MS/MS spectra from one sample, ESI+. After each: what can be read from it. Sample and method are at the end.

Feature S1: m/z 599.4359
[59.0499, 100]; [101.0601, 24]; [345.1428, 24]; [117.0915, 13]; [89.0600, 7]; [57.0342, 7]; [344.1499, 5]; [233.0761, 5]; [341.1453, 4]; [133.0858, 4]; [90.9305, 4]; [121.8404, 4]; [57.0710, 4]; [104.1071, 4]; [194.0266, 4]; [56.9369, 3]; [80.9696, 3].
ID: [M+H]+ of C30H62O11: PPG (10), CC(O)COC(C)COC(C)COC(C)COC(C)COC(C)COC(C)COC(C)COC(C)COC(C)CO, or an isomer much like it. Likely class: Organooxygen compounds. Confidence 0.92. Retention 26.9 min.
Annotated peaks: 57.0342: C3H5O+ | 59.0499: C3H7O+ | 89.0600: C4H9O2+ | 101.0601: C5H9O2+ | 117.0915: C6H13O2+ | 133.0858: C6H13O3+
Chance of each structure for C30H62O11 [M+H]+: PPG (10), CC(O)COC(C)COC(C)COC(C)COC(C)COC(C)COC(C)COC(C)COC(C)COC(C)CO (35%) | CC(O)COC(C)COC(C)COC(C)COC(C)COCC(C)OCC(C)OCC(C)OCC(C)OCC(C)O (4%) | not listed (61%)

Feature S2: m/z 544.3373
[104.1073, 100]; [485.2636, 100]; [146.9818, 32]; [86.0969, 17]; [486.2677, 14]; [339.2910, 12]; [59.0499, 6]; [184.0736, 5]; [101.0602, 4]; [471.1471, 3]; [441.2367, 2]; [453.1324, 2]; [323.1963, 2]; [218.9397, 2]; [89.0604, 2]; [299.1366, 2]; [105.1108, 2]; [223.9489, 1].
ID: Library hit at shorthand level: LPC 18:1 | C26H52NO7P | [M+Na]+. Double-bond position and branching are not determined. Belongs to lysophosphatidylcholine. Retention 26.9 min.
Annotated peaks: 86.0969: C5H12N+ | 104.1073: C5H14NO+ | 146.9818: C2H5NaO4P+ | 339.2910: C21H39O3+ | 485.2636: C23H43NaO7P+

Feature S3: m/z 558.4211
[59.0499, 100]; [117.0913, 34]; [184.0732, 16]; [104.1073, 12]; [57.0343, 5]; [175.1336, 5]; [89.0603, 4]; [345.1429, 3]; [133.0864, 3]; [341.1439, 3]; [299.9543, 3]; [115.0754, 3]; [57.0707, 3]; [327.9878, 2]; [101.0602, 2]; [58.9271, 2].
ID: Best structure, with high confidence: PPG (9), CC(O)COC(C)COC(C)COC(C)COC(C)COC(C)COC(C)COC(C)COC(C)CO (C27H56O10, [M+NH4]+). Likely class: Organooxygen compounds. Confidence 0.91. Retention 26.9 min.
Annotated peaks: 57.0343: C3H5O+ | 59.0499: C3H7O+ | 89.0603: C4H9O2+ | 117.0913: C6H13O2+ | 175.1336: C9H19O3+ | 184.0732: C9H12O4+•
Chance of each structure for C27H56O10 [M+NH4]+: PPG (9), CC(O)COC(C)COC(C)COC(C)COC(C)COC(C)COC(C)COC(C)COC(C)CO (91%) | not listed (9%)

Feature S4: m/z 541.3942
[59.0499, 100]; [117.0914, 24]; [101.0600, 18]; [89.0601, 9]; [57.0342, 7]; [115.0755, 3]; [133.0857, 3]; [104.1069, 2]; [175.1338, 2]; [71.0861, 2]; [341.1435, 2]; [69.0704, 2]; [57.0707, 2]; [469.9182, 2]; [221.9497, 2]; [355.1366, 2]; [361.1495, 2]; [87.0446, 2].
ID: [M+H]+ of C27H56O10: PPG (9), CC(O)COC(C)COC(C)COC(C)COC(C)COC(C)COC(C)COC(C)COC(C)CO, or an isomer much like it. Likely class: Organooxygen compounds. Confidence 0.91. Retention 26.9 min.
Annotated peaks: 57.0342: C3H5O+ | 59.0499: C3H7O+ | 89.0601: C4H9O2+ | 101.0600: C5H9O2+ | 117.0914: C6H13O2+
Chance of each structure for C27H56O10 [M+H]+: PPG (9), CC(O)COC(C)COC(C)COC(C)COC(C)COC(C)COC(C)COC(C)COC(C)CO (46%) | not listed (54%)

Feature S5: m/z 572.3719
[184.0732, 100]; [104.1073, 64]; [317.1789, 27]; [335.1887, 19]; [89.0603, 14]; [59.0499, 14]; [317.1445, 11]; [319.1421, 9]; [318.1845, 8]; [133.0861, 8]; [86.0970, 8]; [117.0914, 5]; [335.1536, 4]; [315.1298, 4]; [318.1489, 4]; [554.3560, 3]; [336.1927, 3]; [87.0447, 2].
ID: lysophosphatidylcholine; LPC 22:4; C30H54NO7P; [M+H]+. The chain is known only by its carbons and double bonds. Retention 26.9 min.
Annotated peaks: 59.0499: C3H7O+ | 86.0970: C5H12N+ | 104.1073: C5H14NO+ | 117.0914: C6H13O2+ | 184.0732: C5H15NO4P+

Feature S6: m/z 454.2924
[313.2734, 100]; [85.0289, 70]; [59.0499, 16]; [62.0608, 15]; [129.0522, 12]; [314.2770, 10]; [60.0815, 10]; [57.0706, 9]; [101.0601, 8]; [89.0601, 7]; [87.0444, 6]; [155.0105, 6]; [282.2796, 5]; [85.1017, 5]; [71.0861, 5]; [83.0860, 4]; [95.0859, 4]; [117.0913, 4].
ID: Fragments are those of a lysophosphatidylethanolamine. Mass fits LPE 16:0, C21H44NO7P, as [M+H]+. Retention 26.9 min.
Annotated peaks: 57.0706: C4H9+ | 59.0499: C3H7O+ | 62.0608: C2H8NO+ | 71.0861: C5H11+ | 83.0860: C6H11+ | 85.0289: C4H5O2+ | 85.1017: C6H13+ | 87.0444: C4H7O2+ | 89.0601: C4H9O2+ | 95.0859: C7H11+ | 101.0601: C5H9O2+ | 155.0105: C3H8O5P+ | 282.2796: C18H36NO+

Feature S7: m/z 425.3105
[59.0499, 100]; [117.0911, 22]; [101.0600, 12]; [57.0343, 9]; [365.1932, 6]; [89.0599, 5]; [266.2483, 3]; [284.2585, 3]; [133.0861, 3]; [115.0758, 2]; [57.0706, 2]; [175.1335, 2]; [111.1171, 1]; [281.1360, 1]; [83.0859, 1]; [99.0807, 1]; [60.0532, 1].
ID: Neutral formula C21H44O8 ([M+H]+); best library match PPG (7), SMILES C(OC(C)COC(C)COC(C)CO)C(C)OCC(C)OCC(C)OCC(C)O. Belongs to Organic oxygen compounds / Organooxygen compounds. Retention 27.0 min.
Annotated peaks: 57.0343: C3H5O+ | 59.0499: C3H7O+ | 89.0599: C4H9O2+ | 99.0807: C6H11O+ | 115.0758: C6H11O2+ | 117.0911: C6H13O2+ | 175.1335: C9H19O3+

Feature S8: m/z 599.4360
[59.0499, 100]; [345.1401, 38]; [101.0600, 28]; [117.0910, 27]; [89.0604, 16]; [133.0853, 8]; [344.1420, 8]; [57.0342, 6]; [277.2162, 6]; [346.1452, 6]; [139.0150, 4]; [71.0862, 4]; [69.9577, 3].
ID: [M+H]+ of C30H62O11: PPG (10), CC(O)COC(C)COC(C)COC(C)COC(C)COC(C)COC(C)COC(C)COC(C)COC(C)CO, or an isomer much like it. Likely class: Organooxygen compounds. Confidence 0.93. Retention 27.0 min.
Annotated peaks: 57.0342: C3H5O+ | 59.0499: C3H7O+ | 71.0862: C5H11+ | 89.0604: C4H9O2+ | 101.0600: C5H9O2+ | 117.0910: C6H13O2+ | 133.0853: C6H13O3+ | 277.2162: C18H29O2+ | 345.1401: C12H25O11+
Chance of each structure for C30H62O11 [M+H]+: PPG (10), CC(O)COC(C)COC(C)COC(C)COC(C)COC(C)COC(C)COC(C)COC(C)COC(C)CO (36%) | CC(O)COC(C)COC(C)COC(C)COC(C)COCC(C)OCC(C)OCC(C)OCC(C)OCC(C)O (4%) | not listed (60%)

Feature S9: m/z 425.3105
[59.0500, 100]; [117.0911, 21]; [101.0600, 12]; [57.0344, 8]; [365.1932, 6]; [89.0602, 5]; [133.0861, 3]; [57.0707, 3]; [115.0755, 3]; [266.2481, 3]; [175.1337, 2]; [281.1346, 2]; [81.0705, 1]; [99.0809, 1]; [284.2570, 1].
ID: Neutral formula C21H44O8 ([M+H]+); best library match PPG (7), SMILES CC(O)COC(C)COC(C)COC(C)COC(C)COC(C)COC(C)CO. Belongs to Organooxygen compounds. Retention 27.1 min.
Annotated peaks: 57.0344: C3H5O+ | 59.0500: C3H7O+ | 89.0602: C4H9O2+ | 99.0809: C6H11O+ | 115.0755: C6H11O2+ | 117.0911: C6H13O2+ | 175.1337: C9H19O3+

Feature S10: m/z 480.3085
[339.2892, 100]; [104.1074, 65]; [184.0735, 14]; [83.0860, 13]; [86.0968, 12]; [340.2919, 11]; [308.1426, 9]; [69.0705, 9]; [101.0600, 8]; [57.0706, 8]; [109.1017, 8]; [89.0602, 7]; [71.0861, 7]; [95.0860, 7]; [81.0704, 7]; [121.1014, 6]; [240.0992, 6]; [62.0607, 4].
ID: Ion formula C23H47NO7P+; adduct and structure open. Likely class: Glycerophospholipids. Confidence 1.00. Retention 27.1 min.
Annotated peaks: 57.0706: C4H9+ | 69.0705: C5H9+ | 71.0861: C5H11+ | 81.0704: C6H9+ | 83.0860: C6H11+ | 86.0968: C5H12N+ | 89.0602: C4H9O2+ | 95.0860: C7H11+ | 101.0600: C5H9O2+ | 104.1074: C5H14NO+ | 109.1017: C8H13+ | 121.1014: C9H13+ | 184.0735: C5H15NO4P+ | 339.2892: C21H39O3+

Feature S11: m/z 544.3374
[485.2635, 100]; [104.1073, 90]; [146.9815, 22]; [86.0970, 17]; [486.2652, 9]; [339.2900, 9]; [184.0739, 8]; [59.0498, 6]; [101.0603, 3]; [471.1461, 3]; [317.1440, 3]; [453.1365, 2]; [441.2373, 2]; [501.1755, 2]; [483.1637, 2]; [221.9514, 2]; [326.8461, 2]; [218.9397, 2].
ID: Lipid LPC 18:1 (C26H52NO7P, [M+Na]+), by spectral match. The chain is known only by its carbons and double bonds. Belongs to lysophosphatidylcholine. Retention 27.1 min.
Annotated peaks: 86.0970: C5H12N+ | 104.1073: C5H14NO+ | 146.9815: C2H5NaO4P+ | 339.2900: C21H39O3+ | 441.2373: C21H39NaO6P+ | 485.2635: C23H43NaO7P+

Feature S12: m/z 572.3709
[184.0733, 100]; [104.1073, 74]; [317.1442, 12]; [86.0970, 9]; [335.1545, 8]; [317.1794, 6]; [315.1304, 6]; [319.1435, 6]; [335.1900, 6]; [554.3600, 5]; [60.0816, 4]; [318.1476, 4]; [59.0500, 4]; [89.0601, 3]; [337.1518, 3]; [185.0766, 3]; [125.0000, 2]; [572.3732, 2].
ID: [M+H]+ of LPC 22:4, C30H54NO7P (rule-based lipid annotation). Retention 27.1 min.
Annotated peaks: 86.0970: C5H12N+ | 104.1073: C5H14NO+ | 184.0733: C5H15NO4P+ | 554.3600: C30H53NO6P+ | 572.3732: precursor

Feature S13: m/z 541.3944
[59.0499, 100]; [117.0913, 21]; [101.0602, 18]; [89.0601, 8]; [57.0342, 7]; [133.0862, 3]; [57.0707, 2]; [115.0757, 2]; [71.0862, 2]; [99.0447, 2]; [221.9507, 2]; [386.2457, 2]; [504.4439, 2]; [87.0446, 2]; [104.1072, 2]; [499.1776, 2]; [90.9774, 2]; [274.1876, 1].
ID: [M+H]+ of C27H56O10: PPG (9), CC(O)COC(C)COC(C)COC(C)COC(C)COC(C)COC(C)COC(C)COC(C)CO, or an isomer much like it. Likely class: Organooxygen compounds. Confidence 0.91. Retention 27.1 min.
Annotated peaks: 57.0342: C3H5O+ | 59.0499: C3H7O+ | 89.0601: C4H9O2+ | 101.0602: C5H9O2+ | 117.0913: C6H13O2+
Chance of each structure for C27H56O10 [M+H]+: PPG (9), CC(O)COC(C)COC(C)COC(C)COC(C)COC(C)COC(C)COC(C)COC(C)CO (46%) | not listed (54%)

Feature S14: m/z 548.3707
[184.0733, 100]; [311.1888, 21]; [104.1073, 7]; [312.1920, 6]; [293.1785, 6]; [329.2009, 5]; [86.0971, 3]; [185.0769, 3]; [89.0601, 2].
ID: Fragments are those of a lysophosphatidylcholine. Mass fits LPC 20:2, C28H54NO7P, as [M+H]+. The chain is known only by its carbons and double bonds. Retention 27.1 min.
Annotated peaks: 104.1073: C5H14NO+ | 184.0733: C5H15NO4P+

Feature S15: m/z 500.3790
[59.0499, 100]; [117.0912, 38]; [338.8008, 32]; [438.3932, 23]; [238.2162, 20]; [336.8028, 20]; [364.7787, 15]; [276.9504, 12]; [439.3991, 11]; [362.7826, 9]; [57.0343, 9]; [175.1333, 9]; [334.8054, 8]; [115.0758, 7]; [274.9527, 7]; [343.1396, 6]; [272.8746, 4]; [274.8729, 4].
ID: Ion formula C24H54NO9+; adduct and structure open. Likely class: Organooxygen compounds. Confidence 0.91. Retention 27.2 min.
Annotated peaks: 57.0343: C3H5O+ | 59.0499: C3H7O+ | 115.0758: C6H11O2+ | 117.0912: C6H13O2+ | 175.1333: C9H19O3+ | 238.2162: C15H28NO+

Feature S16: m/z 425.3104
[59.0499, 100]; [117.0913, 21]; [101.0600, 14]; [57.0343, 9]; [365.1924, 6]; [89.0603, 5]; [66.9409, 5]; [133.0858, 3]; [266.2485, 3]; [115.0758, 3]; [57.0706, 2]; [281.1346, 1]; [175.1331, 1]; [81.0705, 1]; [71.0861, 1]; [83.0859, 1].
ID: [M+H]+ of C21H44O8. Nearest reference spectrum PPG (7), CC(O)COC(C)COC(C)COC(C)COC(C)COC(C)COC(C)CO; the fit is partial, so an isomer is as likely. Belongs to Organic oxygen compounds / Organooxygen compounds. Retention 27.2 min.
Annotated peaks: 57.0343: C3H5O+ | 59.0499: C3H7O+ | 89.0603: C4H9O2+ | 115.0758: C6H11O2+ | 117.0913: C6H13O2+ | 175.1331: C9H19O3+

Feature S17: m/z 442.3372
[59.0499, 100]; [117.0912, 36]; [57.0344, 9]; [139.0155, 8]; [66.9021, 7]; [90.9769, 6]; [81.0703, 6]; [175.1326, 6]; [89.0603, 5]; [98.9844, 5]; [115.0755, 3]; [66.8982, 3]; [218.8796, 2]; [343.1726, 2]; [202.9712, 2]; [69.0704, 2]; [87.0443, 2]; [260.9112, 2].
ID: [M+NH4]+ of C21H44O8: PPG (7), CC(O)COC(C)COC(C)COC(C)COC(C)COC(C)COC(C)CO, or an isomer much like it. Likely class: Organooxygen compounds. Confidence 0.92. Retention 27.2 min.
Annotated peaks: 57.0344: C3H5O+ | 59.0499: C3H7O+ | 81.0703: C6H9+ | 89.0603: C4H9O2+ | 117.0912: C6H13O2+ | 175.1326: C9H19O3+
Chance of each structure for C21H44O8 [M+NH4]+: PPG (7), CC(O)COC(C)COC(C)COC(C)COC(C)COC(C)COC(C)CO (33%) | CC(O)COCC(C)OCC(C)OCC(C)OCC(C)OCC(C)OCC(C)O (6%) | not listed (61%)

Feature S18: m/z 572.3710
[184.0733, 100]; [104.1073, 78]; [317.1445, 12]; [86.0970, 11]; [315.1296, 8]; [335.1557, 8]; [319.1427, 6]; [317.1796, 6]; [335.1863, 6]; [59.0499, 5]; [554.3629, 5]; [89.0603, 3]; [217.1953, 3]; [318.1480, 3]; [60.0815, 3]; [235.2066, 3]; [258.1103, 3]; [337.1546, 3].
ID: lysophosphatidylcholine; LPC 22:4; C30H54NO7P; [M+H]+. The chain is known only by its carbons and double bonds. Retention 27.2 min.
Annotated peaks: 59.0499: C3H7O+ | 86.0970: C5H12N+ | 104.1073: C5H14NO+ | 184.0733: C5H15NO4P+ | 554.3629: C30H53NO6P+

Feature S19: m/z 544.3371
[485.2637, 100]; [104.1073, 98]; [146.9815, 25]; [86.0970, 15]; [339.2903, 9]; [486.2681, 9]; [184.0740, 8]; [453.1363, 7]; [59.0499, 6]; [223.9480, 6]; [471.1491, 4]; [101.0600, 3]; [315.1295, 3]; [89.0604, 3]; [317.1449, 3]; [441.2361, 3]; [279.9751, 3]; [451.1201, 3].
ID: Lipid LPC 18:1 (C26H52NO7P, [M+Na]+), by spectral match. The chain is known only by its carbons and double bonds. Class: lysophosphatidylcholine. Retention 27.2 min.
Annotated peaks: 86.0970: C5H12N+ | 104.1073: C5H14NO+ | 146.9815: C2H5NaO4P+ | 339.2903: C21H39O3+ | 485.2637: C23H43NaO7P+

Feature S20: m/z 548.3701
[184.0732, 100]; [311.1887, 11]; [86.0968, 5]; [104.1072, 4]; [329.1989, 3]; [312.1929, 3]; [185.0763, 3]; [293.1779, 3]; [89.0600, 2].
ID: Fragments are those of a lysophosphatidylcholine. Mass fits LPC 20:2, C28H54NO7P, as [M+H]+. The chain is known only by its carbons and double bonds. Retention 27.2 min.
Annotated peaks: 86.0968: C5H12N+ | 104.1072: C5H14NO+ | 184.0732: C5H15NO4P+

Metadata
Source: Bathymodiolus childressi
MS platform: Q Exactive
Preparation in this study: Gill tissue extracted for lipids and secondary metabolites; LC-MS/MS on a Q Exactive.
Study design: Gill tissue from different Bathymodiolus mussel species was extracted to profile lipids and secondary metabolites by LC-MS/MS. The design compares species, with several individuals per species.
Material: gill tissue
Title: Bathymodiolus comp
